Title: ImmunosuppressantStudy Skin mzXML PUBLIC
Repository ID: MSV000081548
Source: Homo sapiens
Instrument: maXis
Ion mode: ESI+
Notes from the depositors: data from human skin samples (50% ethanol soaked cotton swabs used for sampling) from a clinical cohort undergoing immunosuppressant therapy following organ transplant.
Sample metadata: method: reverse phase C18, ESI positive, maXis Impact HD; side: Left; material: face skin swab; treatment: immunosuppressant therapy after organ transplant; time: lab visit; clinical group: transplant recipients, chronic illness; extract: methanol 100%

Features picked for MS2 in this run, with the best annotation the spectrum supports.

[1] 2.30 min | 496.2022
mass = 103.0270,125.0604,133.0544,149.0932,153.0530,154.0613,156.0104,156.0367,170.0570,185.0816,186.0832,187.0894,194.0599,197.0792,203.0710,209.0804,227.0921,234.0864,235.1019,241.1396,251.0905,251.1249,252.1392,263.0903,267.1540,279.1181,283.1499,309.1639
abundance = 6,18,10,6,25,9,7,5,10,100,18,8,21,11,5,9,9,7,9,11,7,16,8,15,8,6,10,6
ann = -,C7H9O2+,-,-,-,-,-,-,C8H10O4+•,C9H13O4+,-,-,C13H8NO+,-,C12H11O3+,C11H13O4+,C11H15O5+,-,-,-,C13H15O5+,-,C17H18NO+,C14H15O5+,-,-,-,-
Annotation: Composition C20H34NO13+; not identified further. (p = 0.98)

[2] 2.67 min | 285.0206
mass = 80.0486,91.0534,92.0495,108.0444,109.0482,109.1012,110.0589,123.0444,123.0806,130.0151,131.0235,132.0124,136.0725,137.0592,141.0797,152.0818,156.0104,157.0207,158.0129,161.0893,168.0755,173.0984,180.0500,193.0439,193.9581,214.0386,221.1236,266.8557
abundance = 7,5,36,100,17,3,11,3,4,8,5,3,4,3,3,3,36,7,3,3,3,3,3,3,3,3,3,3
ann = C5H6N+,-,C6H6N+ (loss of C4H4ClN3O2S),C6H6NO+ (loss of C4H4ClN3OS),-,-,C4H6N4+•,-,-,-,-,-,-,-,-,-,-,-,-,-,-,-,-,-,-,-,-,-
Annotation: [M+H]+ of C10H9ClN4O2S. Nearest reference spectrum Sulfachloropyridazine, Nc1ccc(S(=O)(=O)Nc2ccc(Cl)nn2)cc1; the fit is partial, so an isomer is as likely. Compound class: Benzenoids > Benzene and substituted derivatives.

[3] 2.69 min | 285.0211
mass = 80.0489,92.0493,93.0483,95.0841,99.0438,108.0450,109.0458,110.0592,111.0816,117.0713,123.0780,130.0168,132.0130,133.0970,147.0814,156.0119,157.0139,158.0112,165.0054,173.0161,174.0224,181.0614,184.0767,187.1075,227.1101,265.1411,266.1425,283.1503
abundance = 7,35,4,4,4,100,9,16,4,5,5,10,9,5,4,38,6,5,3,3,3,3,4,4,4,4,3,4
ann = C5H6N+,C6H6N+ (loss of C4H4ClN3O2S),-,-,-,C6H6NO+ (loss of C4H4ClN3OS),-,C6H8NO+ (loss of C4H2ClN3OS),-,-,-,C4H5ClN3+ (loss of C6H5NO2S),-,-,-,C6H6NO2S+ (loss of C4H4ClN3),-,-,-,-,-,-,-,-,-,-,-,-
Annotation: Level 3: C10H9ClN4O2S | [M+H]+ | Sulfachloropyridazine or isomer | Nc1ccc(S(=O)(=O)Nc2ccc(Cl)nn2)cc1. Belongs to Benzenoids > Benzene and substituted derivatives.

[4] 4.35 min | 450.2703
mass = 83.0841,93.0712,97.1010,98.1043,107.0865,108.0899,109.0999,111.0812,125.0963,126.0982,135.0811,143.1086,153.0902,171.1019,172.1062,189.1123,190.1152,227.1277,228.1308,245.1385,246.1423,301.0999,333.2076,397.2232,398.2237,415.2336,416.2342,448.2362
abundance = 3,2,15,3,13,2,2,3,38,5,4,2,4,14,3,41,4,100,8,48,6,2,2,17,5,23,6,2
ann = -,-,C7H13+,-,C8H11+,-,-,-,C8H13O+,-,C9H11O+,-,-,C9H15O3+,-,C9H17O4+,-,-,-,C12H21O5+,-,-,-,C21H33O7+ (loss of 2 H2O + NH3),-,C21H35O8+ (loss of H2O + NH3),-,-
Annotation: Tentative composition C21H40NO9+.

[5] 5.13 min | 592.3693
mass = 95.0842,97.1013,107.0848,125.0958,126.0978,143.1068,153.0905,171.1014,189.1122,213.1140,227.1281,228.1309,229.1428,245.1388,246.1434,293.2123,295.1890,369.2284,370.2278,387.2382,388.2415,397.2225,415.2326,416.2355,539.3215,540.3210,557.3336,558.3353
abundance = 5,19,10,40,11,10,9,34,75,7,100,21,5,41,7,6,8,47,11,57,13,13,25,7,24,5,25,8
ann = -,C7H13+,C8H11+,C8H13O+,-,C8H15O2+,C9H13O2+,C9H15O3+,C9H17O4+,-,-,-,C12H21O4+,C12H21O5+,-,C18H29O3+,C17H27O4+,C20H33O6+,-,C20H35O7+,-,-,C21H35O8+ (loss of C8H19NO3),-,C29H47O9+ (loss of 2 H2O + NH3),-,C29H49O10+ (loss of H2O + NH3),-
Annotation: Likely formula C29H50O11 ([M+NH4]+, ion C29H54NO11+). (p = 0.98)

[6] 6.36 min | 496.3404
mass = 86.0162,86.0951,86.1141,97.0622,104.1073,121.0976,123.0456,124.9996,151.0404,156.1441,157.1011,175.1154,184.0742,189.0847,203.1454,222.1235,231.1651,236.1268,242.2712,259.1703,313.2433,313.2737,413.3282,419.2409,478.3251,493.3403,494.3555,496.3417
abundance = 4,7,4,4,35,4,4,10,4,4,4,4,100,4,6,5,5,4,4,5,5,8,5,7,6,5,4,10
ann = -,-,-,-,C5H14NO+,-,-,C2H6O4P+,-,-,C12H13+,-,C5H15NO4P+,-,-,-,-,C13H18NO3+,-,C17H23O2+,-,C19H37O3+ (loss of C5H14NO4P),-,-,-,-,-,C24H51NO7P+ precursor
Annotation: Fragments are those of a lysophosphatidylcholine. Mass fits LPC 16:0, C24H50NO7P, as [M+H]+.

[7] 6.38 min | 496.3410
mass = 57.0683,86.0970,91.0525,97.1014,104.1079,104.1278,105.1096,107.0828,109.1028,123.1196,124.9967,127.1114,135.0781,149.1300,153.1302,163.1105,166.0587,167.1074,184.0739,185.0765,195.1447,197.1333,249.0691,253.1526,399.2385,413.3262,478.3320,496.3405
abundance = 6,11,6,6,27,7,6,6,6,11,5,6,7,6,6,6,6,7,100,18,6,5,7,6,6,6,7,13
ann = -,C5H12N+,-,C7H13+,C5H14NO+,-,-,-,-,-,-,C8H15O+,-,-,-,-,-,C10H15O2+,C5H15NO4P+,-,-,C15H17+,-,-,-,-,C24H49NO6P+ (loss of H2O),C24H51NO7P+ precursor
Annotation: Fragments are those of a lysophosphatidylcholine. Mass fits LPC 16:0, C24H50NO7P, as [M+H]+. The spectrum gives chain length, not branching or attachment site.

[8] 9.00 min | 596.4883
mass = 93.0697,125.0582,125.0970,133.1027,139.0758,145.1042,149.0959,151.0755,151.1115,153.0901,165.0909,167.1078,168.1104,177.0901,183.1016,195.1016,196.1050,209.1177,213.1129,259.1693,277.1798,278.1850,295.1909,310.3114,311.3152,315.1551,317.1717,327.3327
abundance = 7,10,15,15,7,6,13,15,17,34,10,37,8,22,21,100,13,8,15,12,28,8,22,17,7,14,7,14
ann = C7H9+,-,C8H13O+,-,C8H11O2+,-,C10H13O+,C9H11O2+,C10H15O+,C9H13O2+,C10H13O2+,C10H15O2+,-,C11H13O2+,C10H15O3+,C11H15O3+,-,C12H17O3+,C11H17O4+,C17H23O2+,C17H25O3+,-,C17H27O4+,C20H40NO+,-,-,-,-
Annotation: Likely formula C35H62O6 ([M+NH4]+, ion C35H66NO6+). (p = 0.90)
